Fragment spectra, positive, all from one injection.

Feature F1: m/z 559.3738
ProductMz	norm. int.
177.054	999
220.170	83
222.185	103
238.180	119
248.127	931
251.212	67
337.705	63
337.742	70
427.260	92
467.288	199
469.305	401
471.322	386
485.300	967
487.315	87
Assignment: Ion formula probably C32H51N2O6+. Estimated probability 0.64. RT = 392 s.
Peak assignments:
- 220.170 C14H22NO+
- 222.185 C14H24NO+
- 238.180 C14H24NO2+
- 248.127 C14H18NO3+
- 251.212 C15H27N2O+
- 427.260 C25H35N2O4+ (C7H16O2 lost)
- 469.305 C28H41N2O4+ (C4H10O2 lost)
- 471.322 C28H43N2O4+ (C4H8O2 lost)
- 485.300 C28H41N2O5+ (C4H10O lost)
- 487.315 C28H43N2O5+ (C4H8O lost)

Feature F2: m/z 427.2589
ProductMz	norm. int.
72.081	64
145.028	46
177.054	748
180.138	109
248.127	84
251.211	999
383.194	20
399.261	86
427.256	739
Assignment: Ion C25H35N2O4+, likely [M+H]+ of C25H34N2O4; structure open. Likely class: Cinnamic acids and derivatives. Estimated probability 0.95. RT = 401 s.
Candidates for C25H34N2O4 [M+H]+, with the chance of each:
- COc1cc(C=CC(=O)NCCCCNC(=O)C23CC4CC(CC(C4)C2)C3)ccc1O (in silico) (10%)
- other (90%)
Peak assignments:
- 72.081 C4H10N+
- 145.028 C9H5O2+
- 180.138 C11H18NO+
- 248.127 C14H18NO3+ (C11H17NO lost)
- 251.211 C15H27N2O+ (C10H8O3 lost)
- 427.256 C25H35N2O4+ (precursor)

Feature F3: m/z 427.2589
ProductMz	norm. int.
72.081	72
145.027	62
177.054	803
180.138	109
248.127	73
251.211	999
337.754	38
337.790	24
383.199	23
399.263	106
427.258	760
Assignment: Ion C25H35N2O4+, likely [M+H]+ of C25H34N2O4; structure open. Estimated probability 0.95. RT = 400 s.
Candidates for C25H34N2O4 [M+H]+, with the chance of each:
- COc1cc(C=CC(=O)NCCCCNC(=O)C23CC4CC(CC(C4)C2)C3)ccc1O (in silico) (10%)
- other (90%)
Peak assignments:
- 72.081 C4H10N+
- 145.027 C9H5O2+
- 180.138 C11H18NO+
- 251.211 C15H27N2O+ (C10H8O3 lost)
- 399.263 C24H35N2O3+ (CO lost)
- 427.258 C25H35N2O4+ (precursor)

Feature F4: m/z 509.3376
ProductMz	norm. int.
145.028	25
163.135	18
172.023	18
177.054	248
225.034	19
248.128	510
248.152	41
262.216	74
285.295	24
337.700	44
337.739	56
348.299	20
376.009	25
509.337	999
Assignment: Not annotated. RT = 393 s

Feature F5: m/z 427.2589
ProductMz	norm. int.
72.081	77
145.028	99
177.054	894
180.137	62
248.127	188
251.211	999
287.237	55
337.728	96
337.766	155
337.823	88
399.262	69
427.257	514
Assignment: Ion C25H35N2O4+, likely [M+H]+ of C25H34N2O4; structure open. Estimated probability 0.95. RT = 402 s.
Candidates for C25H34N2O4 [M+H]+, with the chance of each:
- COc1cc(C=CC(=O)NCCCCNC(=O)C23CC4CC(CC(C4)C2)C3)ccc1O (in silico) (10%)
- other (90%)
Peak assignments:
- 72.081 C4H10N+
- 145.028 C9H5O2+
- 180.137 C11H18NO+
- 248.127 C14H18NO3+ (C11H17NO lost)
- 251.211 C15H27N2O+ (C10H8O3 lost)
- 287.237 C20H31O+ (C5H4N2O3 lost)
- 427.257 C25H35N2O4+ (precursor)

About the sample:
Source: Nandina domestica
Mass spectrometer: Orbitrap Fusion
Sample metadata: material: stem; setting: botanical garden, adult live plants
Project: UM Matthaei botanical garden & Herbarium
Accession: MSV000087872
